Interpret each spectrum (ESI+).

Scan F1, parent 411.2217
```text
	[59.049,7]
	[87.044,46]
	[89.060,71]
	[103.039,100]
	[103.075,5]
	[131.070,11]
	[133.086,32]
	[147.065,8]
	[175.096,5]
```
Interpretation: C18H35O10+; most likely C18H34O10 as [M+H]+. No structure assigned. Confidence 0.91. It comes off at 2.7 min.
Candidates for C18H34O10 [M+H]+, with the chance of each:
  O=C1COCCOCCOCCOCCOCCOCCOCCOCCO1 (in silico) 15%
  none of these 85%
Peak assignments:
  m/z 59.049 C3H7O+
  m/z 87.044 C4H7O2+
  m/z 89.060 C4H9O2+
  m/z 103.039 C4H7O3+
  m/z 103.075 C5H11O2+
  m/z 131.070 C6H11O3+
  m/z 147.065 C6H11O4+
  m/z 175.096 C8H15O4+

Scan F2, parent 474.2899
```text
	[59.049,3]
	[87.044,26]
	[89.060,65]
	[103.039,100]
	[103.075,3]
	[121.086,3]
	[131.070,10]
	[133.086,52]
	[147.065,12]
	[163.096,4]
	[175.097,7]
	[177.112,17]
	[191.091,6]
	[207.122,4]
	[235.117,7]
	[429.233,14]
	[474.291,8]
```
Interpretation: C20H44NO11+; most likely C20H40O11 as [M+NH4]+. No structure assigned. Confidence 0.98. It comes off at 2.7 min.
Candidates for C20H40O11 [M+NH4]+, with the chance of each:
  CCOC(=O)COCCOCCOCCOCCOCCOCCOCCOCCO (in silico) 19%
  none of these 81%
Peak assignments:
  m/z 87.044 C4H7O2+
  m/z 89.060 C4H9O2+
  m/z 103.039 C4H7O3+
  m/z 131.070 C6H11O3+
  m/z 147.065 C6H11O4+
  m/z 175.097 C8H15O4+
  m/z 177.112 C8H17O4+
  m/z 191.091 C8H15O5+
  m/z 207.122 C9H19O5+
  m/z 235.117 C10H19O6+
  m/z 429.233 C18H37O11+
  m/z 474.291 C20H44NO11+ precursor

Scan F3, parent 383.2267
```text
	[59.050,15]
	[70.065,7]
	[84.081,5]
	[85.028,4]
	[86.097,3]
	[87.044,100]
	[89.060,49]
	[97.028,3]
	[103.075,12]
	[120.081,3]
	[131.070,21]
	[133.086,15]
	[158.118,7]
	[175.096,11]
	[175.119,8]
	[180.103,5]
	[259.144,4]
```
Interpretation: C17H35O9+; most likely C17H34O9 as [M+H]+. No structure assigned. Confidence 0.90. It comes off at 2.7 min.
Candidates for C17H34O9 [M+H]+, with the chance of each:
  COCCOCCOCCOCCOCCOCCOCCC(=O)OC 13%
  2-methoxy-1,4,7,10,13,16,19,22-octaoxacyclotetracosane, COC1COCCOCCOCCOCCOCCOCCOCCO1 6%
  none of these 81%
Peak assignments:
  m/z 59.050 C3H7O+
  m/z 87.044 C4H7O2+
  m/z 89.060 C4H9O2+
  m/z 103.075 C5H11O2+
  m/z 131.070 C6H11O3+
  m/z 175.096 C8H15O4+

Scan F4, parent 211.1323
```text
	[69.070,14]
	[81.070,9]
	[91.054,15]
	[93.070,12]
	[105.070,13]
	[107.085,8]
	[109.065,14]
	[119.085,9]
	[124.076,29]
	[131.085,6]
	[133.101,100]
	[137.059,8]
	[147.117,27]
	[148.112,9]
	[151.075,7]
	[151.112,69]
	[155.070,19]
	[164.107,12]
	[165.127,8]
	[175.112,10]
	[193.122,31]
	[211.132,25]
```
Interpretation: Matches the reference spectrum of Jasmonic acid. Formula C12H18O3, ion [M+H]+, structure CCC=CCC1C(=O)CCC1CC(=O)O. Class: Lipids and lipid-like molecules / Fatty Acyls. It comes off at 2.7 min.
Peak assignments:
  m/z 69.070 C5H9+
  m/z 81.070 C6H9+
  m/z 91.054 C7H7+
  m/z 93.070 C7H9+
  m/z 105.070 C8H9+
  m/z 107.085 C8H11+
  m/z 109.065 C7H9O+
  m/z 119.085 C9H11+
  m/z 131.085 C10H11+
  m/z 137.059 C8H9O2+
  m/z 147.117 C11H15+
  m/z 151.075 C9H11O2+
  m/z 151.112 C10H15O+
  m/z 155.070 C8H11O3+
  m/z 165.127 C11H17O+
  m/z 175.112 C12H15O+
  m/z 193.122 C12H17O2+
  m/z 211.132 C12H19O3+ precursor

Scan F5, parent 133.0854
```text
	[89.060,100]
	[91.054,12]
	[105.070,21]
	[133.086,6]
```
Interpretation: Ion formula C6H13O3+; adduct and structure open. May be an in-source fragment. Confidence 0.99. It comes off at 2.7 min.
Peak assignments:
  m/z 89.060 C4H9O2+

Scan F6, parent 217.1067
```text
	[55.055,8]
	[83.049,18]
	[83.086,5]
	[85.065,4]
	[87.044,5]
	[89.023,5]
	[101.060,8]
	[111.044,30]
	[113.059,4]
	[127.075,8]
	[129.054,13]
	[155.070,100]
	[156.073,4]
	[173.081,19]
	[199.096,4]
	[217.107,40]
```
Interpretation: Ion formula C10H17O5+; adduct and structure open. Confidence 0.90. It comes off at 2.8 min.
Peak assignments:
  m/z 55.055 C4H7+
  m/z 83.049 C5H7O+
  m/z 83.086 C6H11+
  m/z 85.065 C5H9O+
  m/z 87.044 C4H7O2+
  m/z 89.023 C3H5O3+
  m/z 101.060 C5H9O2+
  m/z 111.044 C6H7O2+
  m/z 127.075 C7H11O2+
  m/z 129.054 C6H9O3+
  m/z 155.070 C8H11O3+
  m/z 173.081 C8H13O4+
  m/z 199.096 C10H15O4+
  m/z 217.107 C10H17O5+ precursor

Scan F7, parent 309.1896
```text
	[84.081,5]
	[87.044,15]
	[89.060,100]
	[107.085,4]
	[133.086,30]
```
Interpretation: C14H29O7+; most likely C14H28O7 as [M+H]+. No structure assigned. Confidence 0.90. It comes off at 2.8 min.
Candidates, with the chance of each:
  21-Crown-7, C1COCCOCCOCCOCCOCCOCCO1 as [M+H]+ 41%
  heptaethylene glycol, OCCOCCOCCOCCOCCOCCOCCO as [M+H-H2O]+ 40%
  none of these 19%
Peak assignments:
  m/z 87.044 C4H7O2+
  m/z 89.060 C4H9O2+

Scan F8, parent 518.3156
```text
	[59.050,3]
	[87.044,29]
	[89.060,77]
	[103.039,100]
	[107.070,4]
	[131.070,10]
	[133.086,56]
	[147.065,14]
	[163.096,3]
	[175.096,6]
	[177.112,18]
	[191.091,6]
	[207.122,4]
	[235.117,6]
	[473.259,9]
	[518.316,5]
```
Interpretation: C22H48NO12+; most likely C22H44O12 as [M+NH4]+. No structure assigned. Class: Carboxylic acids and derivatives. Confidence 0.94. It comes off at 2.8 min.
Candidates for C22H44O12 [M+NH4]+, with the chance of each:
  CCOC(=O)COCCOCCOCCOCCOCCOCCOCCOCCOCCO (in silico) 20%
  COC(=O)CCOCCOCCOCCOCCOCCOCCOCCOCCOCCO 3%
  none of these 77%
Peak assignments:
  m/z 87.044 C4H7O2+
  m/z 89.060 C4H9O2+
  m/z 103.039 C4H7O3+
  m/z 131.070 C6H11O3+
  m/z 147.065 C6H11O4+
  m/z 175.096 C8H15O4+
  m/z 177.112 C8H17O4+
  m/z 191.091 C8H15O5+
  m/z 207.122 C9H19O5+
  m/z 235.117 C10H19O6+
  m/z 473.259 C20H41O12+
  m/z 518.316 C22H48NO12+ precursor

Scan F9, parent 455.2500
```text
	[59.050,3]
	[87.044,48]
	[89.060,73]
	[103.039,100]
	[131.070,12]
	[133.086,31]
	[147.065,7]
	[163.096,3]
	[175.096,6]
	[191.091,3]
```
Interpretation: Ion formula C20H39O11+; adduct and structure open. Confidence 0.99. It comes off at 2.8 min.
Candidates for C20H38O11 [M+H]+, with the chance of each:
  O=C1COCCOCCOCCOCCOCCOCCOCCOCCOCCO1 (in silico) 13%
  COC(=O)CCOCCOCCOCCOCCOCCOCCOCCC(=O)OC 9%
  none of these 78%
Peak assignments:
  m/z 87.044 C4H7O2+
  m/z 89.060 C4H9O2+
  m/z 103.039 C4H7O3+
  m/z 131.070 C6H11O3+
  m/z 147.065 C6H11O4+
  m/z 175.096 C8H15O4+

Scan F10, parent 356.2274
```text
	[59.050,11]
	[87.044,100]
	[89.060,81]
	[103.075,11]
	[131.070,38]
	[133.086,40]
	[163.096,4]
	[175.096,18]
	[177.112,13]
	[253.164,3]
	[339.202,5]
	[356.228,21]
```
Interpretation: C15H34NO8+; most likely C15H30O8 as [M+NH4]+. No structure assigned. Confidence 0.92. It comes off at 2.8 min.
Candidates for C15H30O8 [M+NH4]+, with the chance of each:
  COCCOCCOCCOCCOCCOCCC(=O)OC 40%
  COCCOCCOCCOCCOCCOCCOCC=O 4%
  none of these 56%
Peak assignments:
  m/z 59.050 C3H7O+
  m/z 87.044 C4H7O2+
  m/z 89.060 C4H9O2+
  m/z 103.075 C5H11O2+
  m/z 131.070 C6H11O3+
  m/z 175.096 C8H15O4+
  m/z 177.112 C8H17O4+
  m/z 356.228 C15H34NO8+ precursor

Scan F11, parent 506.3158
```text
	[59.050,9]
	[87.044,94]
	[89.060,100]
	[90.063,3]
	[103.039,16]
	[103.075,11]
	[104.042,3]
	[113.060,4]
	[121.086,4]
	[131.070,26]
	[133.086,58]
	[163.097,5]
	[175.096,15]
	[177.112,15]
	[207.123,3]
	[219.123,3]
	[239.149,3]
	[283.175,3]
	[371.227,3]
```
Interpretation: C21H48NO12+; most likely C21H44O12 as [M+NH4]+. No structure assigned. Class: Organooxygen compounds. Confidence 0.96. It comes off at 2.8 min.
Peak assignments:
  m/z 59.050 C3H7O+
  m/z 87.044 C4H7O2+
  m/z 89.060 C4H9O2+
  m/z 103.039 C4H7O3+
  m/z 103.075 C5H11O2+
  m/z 113.060 C6H9O2+
  m/z 131.070 C6H11O3+
  m/z 163.097 C7H15O4+
  m/z 175.096 C8H15O4+
  m/z 177.112 C8H17O4+

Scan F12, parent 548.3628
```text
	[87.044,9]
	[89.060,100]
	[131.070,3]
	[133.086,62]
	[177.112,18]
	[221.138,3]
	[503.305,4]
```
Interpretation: C24H54NO12+; most likely C24H50O12 as [M+NH4]+. No structure assigned. Class: Organooxygen compounds. Confidence 0.95. It comes off at 2.8 min.
Candidates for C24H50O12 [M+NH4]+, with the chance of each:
  CCOCCOCCOCCOCCOCCOCCOCCOCCOCCOCCOCCO (in silico) 13%
  none of these 87%
Peak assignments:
  m/z 87.044 C4H7O2+
  m/z 89.060 C4H9O2+
  m/z 177.112 C8H17O4+
  m/z 503.305 C22H47O12+

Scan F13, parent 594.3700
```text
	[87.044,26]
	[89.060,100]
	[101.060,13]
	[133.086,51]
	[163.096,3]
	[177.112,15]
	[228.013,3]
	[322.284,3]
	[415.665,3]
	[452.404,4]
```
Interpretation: C25H56NO14+; most likely C25H52O14 as [M+NH4]+. No structure assigned. Class: Glycerolipids. Confidence 0.95. It comes off at 2.9 min.
Candidates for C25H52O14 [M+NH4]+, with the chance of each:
  OCCOCCOCCOCCOCCOCCOCC(O)COCCOCCOCCOCCOCCO (in silico) 7%
  OCCOCCOCCOCCOCCOCCOCCOCCOCCOCCOCCOCC(O)CO (in silico) 5%
  COC(O)COCCOCCOCCOCCOCCOCCOCCOCCOCCOCCOCCO 4%
  OCCOCCOCCOCCOCCOCCOCCOCC(O)COCCOCCOCCOCCO (in silico) 3%
  none of these 81%
Peak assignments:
  m/z 87.044 C4H7O2+
  m/z 89.060 C4H9O2+
  m/z 101.060 C5H9O2+
  m/z 177.112 C8H17O4+

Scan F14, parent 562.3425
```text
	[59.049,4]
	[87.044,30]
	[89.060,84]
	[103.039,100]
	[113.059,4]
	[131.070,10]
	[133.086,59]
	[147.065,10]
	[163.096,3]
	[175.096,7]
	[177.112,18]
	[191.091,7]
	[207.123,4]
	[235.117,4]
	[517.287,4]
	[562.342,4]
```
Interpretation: C24H52NO13+; most likely C24H48O13 as [M+NH4]+. No structure assigned. Class: Carboxylic acids and derivatives. Confidence 0.99. It comes off at 2.9 min.
Candidates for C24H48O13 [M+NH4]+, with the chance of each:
  CCOC(=O)COCCOCCOCCOCCOCCOCCOCCOCCOCCOCCO (in silico) 19%
  COC(=O)CCOCCOCCOCCOCCOCCOCCOCCOCCOCCOCCO 3%
  none of these 78%
Peak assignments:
  m/z 87.044 C4H7O2+
  m/z 89.060 C4H9O2+
  m/z 103.039 C4H7O3+
  m/z 113.059 C6H9O2+
  m/z 131.070 C6H11O3+
  m/z 147.065 C6H11O4+
  m/z 175.096 C8H15O4+
  m/z 177.112 C8H17O4+
  m/z 191.091 C8H15O5+
  m/z 207.123 C9H19O5+
  m/z 562.342 C24H52NO13+ precursor

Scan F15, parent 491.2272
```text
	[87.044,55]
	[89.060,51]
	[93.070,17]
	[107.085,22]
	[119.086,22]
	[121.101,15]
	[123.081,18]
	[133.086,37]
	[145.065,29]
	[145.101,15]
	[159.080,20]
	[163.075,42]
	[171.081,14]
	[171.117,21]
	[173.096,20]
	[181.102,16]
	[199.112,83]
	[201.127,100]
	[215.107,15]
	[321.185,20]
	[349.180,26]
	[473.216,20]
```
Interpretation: C26H35O9+; most likely C26H34O9 as [M+H]+. No structure assigned. Confidence 0.81. It comes off at 2.9 min.
Peak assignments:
  m/z 87.044 C4H7O2+
  m/z 89.060 C4H9O2+
  m/z 93.070 C7H9+
  m/z 107.085 C8H11+
  m/z 119.086 C9H11+
  m/z 121.101 C9H13+
  m/z 123.081 C8H11O+
  m/z 145.065 C10H9O+
  m/z 145.101 C11H13+
  m/z 159.080 C11H11O+
  m/z 163.075 C10H11O2+
  m/z 171.081 C12H11O+
  m/z 171.117 C13H15+
  m/z 173.096 C12H13O+
  m/z 181.102 C14H13+
  m/z 199.112 C14H15O+
  m/z 201.127 C14H17O+
  m/z 215.107 C14H15O2+
  m/z 321.185 C22H25O2+
  m/z 349.180 C23H25O3+
  m/z 473.216 C26H33O8+

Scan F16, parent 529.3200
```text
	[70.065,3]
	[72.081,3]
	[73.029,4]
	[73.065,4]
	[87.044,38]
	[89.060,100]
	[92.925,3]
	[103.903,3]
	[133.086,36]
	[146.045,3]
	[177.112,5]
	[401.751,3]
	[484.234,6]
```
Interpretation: Ion formula C24H49O12+; adduct and structure open. Confidence 0.98. It comes off at 3.0 min.
Candidates, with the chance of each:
  dodecaethylene glycol, OCCOCCOCCOCCOCCOCCOCCOCCOCCOCCOCCOCCO as [M+H-H2O]+ 25%
  C=COCCOCCOCCOCCOCCOCCOCCOCCOCCOCCOCCO as [M+H]+ 23%
  CCOCCOCCOCCOCCOCCOCCOCCOCCOCCOCCC(=O)OC as [M+H]+ 9%
  18-Crown-6, C1COCCOCCOCCOCCOCCO1 as [2M+H]+ 4%
  C1COCCOCCOCCOCCOCCOCCOCCOCCOCCOCCOCCO1 as [M+H]+ 3%
  none of these 36%
Peak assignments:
  m/z 73.065 C4H9O+
  m/z 87.044 C4H7O2+
  m/z 89.060 C4H9O2+
  m/z 177.112 C8H17O4+

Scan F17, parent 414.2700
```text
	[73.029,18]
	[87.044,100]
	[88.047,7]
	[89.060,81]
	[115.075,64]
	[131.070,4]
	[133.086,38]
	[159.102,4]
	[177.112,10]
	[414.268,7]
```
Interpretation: C18H40NO9+; most likely C18H36O9 as [M+NH4]+. No structure assigned. Class: Organooxygen compounds. Confidence 0.96. It comes off at 3.0 min.
Candidates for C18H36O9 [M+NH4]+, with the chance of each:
  C=COCCOCCOCCOCCOCCOCCOCCOCCO 46%
  CCCC(=O)OCCOCCOCCOCCOCCOCCOCCO 5%
  1,4,7,10,13,16,19,22,25-nonaoxacycloheptacosane, C1COCCOCCOCCOCCOCCOCCOCCOCCO1 3%
  none of these 46%
Peak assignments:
  m/z 73.029 C3H5O2+
  m/z 87.044 C4H7O2+
  m/z 89.060 C4H9O2+
  m/z 115.075 C6H11O2+
  m/z 159.102 C8H15O3+
  m/z 177.112 C8H17O4+
  m/z 414.268 C18H40NO9+ precursor

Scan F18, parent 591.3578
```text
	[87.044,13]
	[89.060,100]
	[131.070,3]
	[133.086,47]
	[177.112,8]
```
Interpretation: HO-PEG13-OH, C26H54O14, [M+H]+, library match (level 2). SMILES C(COCCOCCOCCOCCOCCOCCOCCOCCOCCOCCOCCO)OCCO. It comes off at 3.0 min.
Peak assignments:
  m/z 87.044 C4H7O2+
  m/z 89.060 C4H9O2+
  m/z 131.070 C6H11O3+
  m/z 177.112 C8H17O4+

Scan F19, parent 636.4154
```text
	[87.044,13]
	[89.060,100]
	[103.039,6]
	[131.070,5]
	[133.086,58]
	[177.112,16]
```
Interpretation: C28H62NO14+; most likely C28H58O14 as [M+NH4]+. No structure assigned. Class: Organooxygen compounds. Confidence 0.94. It comes off at 3.0 min.
Candidates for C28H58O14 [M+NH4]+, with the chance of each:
  CCOCCOCCOCCOCCOCCOCCOCCOCCOCCOCCOCCOCCOCCO 19%
  OCCOCCOCCOCCOCCOCCOCCCCOCCOCCOCCOCCOCCOCCO (in silico) 13%
  none of these 68%
Peak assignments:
  m/z 87.044 C4H7O2+
  m/z 89.060 C4H9O2+
  m/z 103.039 C4H7O3+
  m/z 131.070 C6H11O3+
  m/z 177.112 C8H17O4+

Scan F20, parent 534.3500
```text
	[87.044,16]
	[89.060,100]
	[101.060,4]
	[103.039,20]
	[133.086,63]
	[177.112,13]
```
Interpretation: C23H52NO12+; most likely C23H48O12 as [M+NH4]+. No structure assigned. Class: Organooxygen compounds. Confidence 0.97. It comes off at 3.1 min.
Candidates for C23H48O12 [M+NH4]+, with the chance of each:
  CC(O)COCCOCCOCCOCCOCCOCCOCCOCCOCCOCCO 30%
  COCCOCCOCCOCCOCCOCCOCCOCCOCCOCCOCCO 28%
  OCCCOCCOCCOCCOCCOCCOCCOCCOCCOCCOCCO 12%
  CC(CO)OCCOCCOCCOCCOCCOCCOCCOCCOCCOCCO (in silico) 3%
  none of these 27%
Peak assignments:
  m/z 87.044 C4H7O2+
  m/z 89.060 C4H9O2+
  m/z 103.039 C4H7O3+
  m/z 177.112 C8H17O4+

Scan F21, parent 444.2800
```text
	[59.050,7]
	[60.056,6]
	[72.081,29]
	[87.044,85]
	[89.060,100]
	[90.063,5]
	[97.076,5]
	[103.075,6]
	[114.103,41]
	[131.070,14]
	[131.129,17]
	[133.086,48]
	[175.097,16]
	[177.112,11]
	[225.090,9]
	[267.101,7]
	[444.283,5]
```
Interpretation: Ion formula C19H42NO10+; adduct and structure open. Confidence 0.94. It comes off at 3.1 min.
Peak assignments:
  m/z 59.050 C3H7O+
  m/z 87.044 C4H7O2+
  m/z 89.060 C4H9O2+
  m/z 103.075 C5H11O2+
  m/z 131.070 C6H11O3+
  m/z 175.097 C8H15O4+
  m/z 177.112 C8H17O4+
  m/z 225.090 C15H13O2+
  m/z 444.283 C19H42NO10+ precursor

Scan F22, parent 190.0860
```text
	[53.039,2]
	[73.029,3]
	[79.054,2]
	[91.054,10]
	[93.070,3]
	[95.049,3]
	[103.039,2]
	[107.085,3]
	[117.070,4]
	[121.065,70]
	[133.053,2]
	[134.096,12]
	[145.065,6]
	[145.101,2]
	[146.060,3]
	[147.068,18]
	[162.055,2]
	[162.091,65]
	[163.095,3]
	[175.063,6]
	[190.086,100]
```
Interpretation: Ion formula C11H12NO2+; adduct and structure open. Confidence 1.00. It comes off at 3.1 min.
Peak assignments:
  m/z 91.054 C7H7+
  m/z 95.049 C6H7O+
  m/z 117.070 C9H9+
  m/z 121.065 C8H9O+
  m/z 134.096 C9H12N+
  m/z 145.065 C10H9O+
  m/z 147.068 C9H9NO+•
  m/z 162.091 C10H12NO+
  m/z 190.086 C11H12NO2+ precursor

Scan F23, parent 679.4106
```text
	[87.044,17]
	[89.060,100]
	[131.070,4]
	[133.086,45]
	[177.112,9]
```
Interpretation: Ion formula C30H63O16+; adduct and structure open. Class: Organooxygen compounds. Confidence 0.98. It comes off at 3.2 min.
Peak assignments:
  m/z 87.044 C4H7O2+
  m/z 89.060 C4H9O2+
  m/z 131.070 C6H11O3+
  m/z 177.112 C8H17O4+

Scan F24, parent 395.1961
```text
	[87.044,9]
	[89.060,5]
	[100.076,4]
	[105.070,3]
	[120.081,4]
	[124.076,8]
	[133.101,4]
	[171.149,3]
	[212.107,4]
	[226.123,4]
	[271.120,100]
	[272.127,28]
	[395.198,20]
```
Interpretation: Best ion formula, uncertain: C23H27N2O4+. Confidence 0.81. It comes off at 3.2 min.
Peak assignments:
  m/z 87.044 C4H7O2+
  m/z 124.076 C7H10NO+
  m/z 271.120 C16H17NO3+•
  m/z 272.127 C16H18NO3+
  m/z 395.198 C23H27N2O4+ precursor

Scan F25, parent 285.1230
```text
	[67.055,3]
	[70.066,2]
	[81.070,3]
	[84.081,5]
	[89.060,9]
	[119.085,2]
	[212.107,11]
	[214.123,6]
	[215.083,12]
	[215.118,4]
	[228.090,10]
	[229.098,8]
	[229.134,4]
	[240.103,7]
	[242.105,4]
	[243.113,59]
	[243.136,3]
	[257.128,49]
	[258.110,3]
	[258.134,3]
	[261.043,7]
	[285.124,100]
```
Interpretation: Ion formula C16H17N2O3+; adduct and structure open. Confidence 0.99. It comes off at 3.2 min.
Candidates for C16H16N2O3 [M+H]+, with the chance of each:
  CCCc1cc(=O)[nH]c2c1C(=O)C1=C(NC=CC1C)C2=O 6%
  CCC1=C(C)C(=O)n2c1cc1c(C)c(C=O)c(C)n1c2=O 4%
  none of these 90%
Peak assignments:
  m/z 67.055 C5H7+
  m/z 81.070 C6H9+
  m/z 84.081 C5H10N+
  m/z 119.085 C9H11+
  m/z 212.107 C14H14NO+
  m/z 214.123 C14H16NO+
  m/z 215.118 C13H15N2O+
  m/z 228.090 C13H12N2O2+•
  m/z 229.098 C13H13N2O2+
  m/z 229.134 C14H17N2O+
  m/z 240.103 C15H14NO2+
  m/z 243.113 C14H15N2O2+
  m/z 257.128 C15H17N2O2+
  m/z 285.124 C16H17N2O3+ precursor

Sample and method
Sample origin: Homo sapiens
MS platform: Q Exactive
Preparation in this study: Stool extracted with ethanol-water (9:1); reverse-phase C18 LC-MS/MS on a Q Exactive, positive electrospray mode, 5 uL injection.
Time: visit 1
Treatment: baseline (normal sleep)
Method: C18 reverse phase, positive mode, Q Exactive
Extract: ethanol-water (9:1)
Material: stool
Study: ONR Primary - Stool
Tags: metabolomics, GNPS, Humans, Sleep
Repository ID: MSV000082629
